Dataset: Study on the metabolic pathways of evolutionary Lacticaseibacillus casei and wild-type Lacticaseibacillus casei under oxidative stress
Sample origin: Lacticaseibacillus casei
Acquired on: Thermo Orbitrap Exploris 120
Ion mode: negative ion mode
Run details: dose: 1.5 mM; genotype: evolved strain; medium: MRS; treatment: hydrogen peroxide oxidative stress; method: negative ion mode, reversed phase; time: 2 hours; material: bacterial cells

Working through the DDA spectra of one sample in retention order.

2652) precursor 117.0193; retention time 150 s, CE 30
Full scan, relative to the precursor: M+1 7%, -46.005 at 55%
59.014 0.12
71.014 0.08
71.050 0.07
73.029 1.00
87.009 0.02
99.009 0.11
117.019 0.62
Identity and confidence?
Composition C4H5O4-; not identified further. (p = 1.00).
Annotated peaks: 117.019 C4H5O4- precursor; 99.009 C4H3O3- (H2O lost); 73.029 C3H5O2- (CO2 lost); 71.014 C3H3O2- (CH2O2 lost); 59.014 C2H3O2- (C2H2O2 lost)

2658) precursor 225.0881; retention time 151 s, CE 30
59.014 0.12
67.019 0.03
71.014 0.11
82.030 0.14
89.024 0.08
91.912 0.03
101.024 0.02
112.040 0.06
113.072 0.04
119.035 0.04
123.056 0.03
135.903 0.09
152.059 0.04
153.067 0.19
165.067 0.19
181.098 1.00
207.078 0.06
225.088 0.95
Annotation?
Composition C10H13N2O4-; not identified further. Class: Carboxylic acids and derivatives. (p = 1.00).
Annotated peaks: 225.088 C10H13N2O4- precursor; 207.078 C10H11N2O3- (H2O lost); 181.098 C9H13N2O2- (CO2 lost); 165.067 C8H9N2O2- (C2H4O2 lost); 153.067 C7H9N2O2- (C3H4O2 lost); 113.072 C5H9N2O- (C5H4O3 lost); 112.040 C5H6NO2- (C5H7NO2 lost); 89.024 C3H5O3- (C7H8N2O lost); 82.030 C4H4NO- (C6H9NO3 lost); 71.014 C3H3O2- (C7H10N2O2 lost); 59.014 C2H3O2- (C8H10N2O2 lost)

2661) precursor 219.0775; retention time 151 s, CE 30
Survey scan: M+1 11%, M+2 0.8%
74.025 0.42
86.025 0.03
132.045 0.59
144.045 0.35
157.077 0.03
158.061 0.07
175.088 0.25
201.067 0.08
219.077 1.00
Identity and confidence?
Composition C11H11N2O3-; not identified further. Class: Indoles and derivatives. (p = 1.00).
Annotated peaks: 219.077 C11H11N2O3- precursor; 201.067 C11H9N2O2- (H2O lost); 175.088 C10H11N2O- (CO2 lost); 158.061 C10H8NO- (CH3NO2 lost); 157.077 C10H9N2- (CH2O3 lost); 144.045 C9H6NO- (C2H5NO2 lost); 132.045 C8H6NO- (C3H5NO2 lost); 86.025 C3H4NO2- (C8H7NO lost); 74.025 C2H4NO2- (C9H7NO lost)

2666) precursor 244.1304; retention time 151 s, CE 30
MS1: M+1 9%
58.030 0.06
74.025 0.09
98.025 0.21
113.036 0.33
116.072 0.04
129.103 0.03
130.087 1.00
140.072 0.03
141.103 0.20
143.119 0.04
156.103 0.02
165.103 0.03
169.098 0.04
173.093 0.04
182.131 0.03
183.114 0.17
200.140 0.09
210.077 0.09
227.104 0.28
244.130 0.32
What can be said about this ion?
Composition C10H18N3O4-; not identified further. Class: Carboxylic acids and derivatives. (p = 1.00).
Annotated peaks: 244.130 C10H18N3O4- precursor; 227.104 C10H15N2O4- (NH3 lost); 200.140 C9H18N3O2- (CO2 lost); 183.114 C9H15N2O2- (CH3NO2 lost); 173.093 C7H13N2O3- (C3H5NO lost); 141.103 C7H13N2O- (C3H5NO3 lost); 130.087 C6H12NO2- (C4H6N2O2 lost); 116.072 C5H10NO2- (C5H8N2O2 lost); 113.036 C4H5N2O2- (C6H13NO2 lost); 98.025 C4H4NO2- (C6H14N2O2 lost); 74.025 C2H4NO2- (C8H14N2O2 lost); 58.030 C2H4NO- (C8H14N2O3 lost)

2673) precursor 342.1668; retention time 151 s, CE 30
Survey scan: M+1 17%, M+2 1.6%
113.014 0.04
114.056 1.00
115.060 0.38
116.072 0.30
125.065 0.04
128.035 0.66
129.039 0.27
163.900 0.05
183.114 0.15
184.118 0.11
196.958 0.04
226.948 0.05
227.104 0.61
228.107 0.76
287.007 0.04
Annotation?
Ion C15H24N3O6-, likely [M-H]- of C15H25N3O6; structure open. (p = 0.98).
Chance of each structure for C15H25N3O6 [M-H]-: 0.18 Val-Glu-Pro, CC(C)C(N)C(=O)NC(CCC(=O)O)C(=O)N1CCCC1C(=O)O; 0.82 not listed
Annotated peaks: 227.104 C10H15N2O4- (C5H9NO2 lost); 183.114 C9H15N2O2- (C6H9NO4 lost); 128.035 C5H6NO3-; 116.072 C5H10NO2-; 114.056 C5H8NO2-
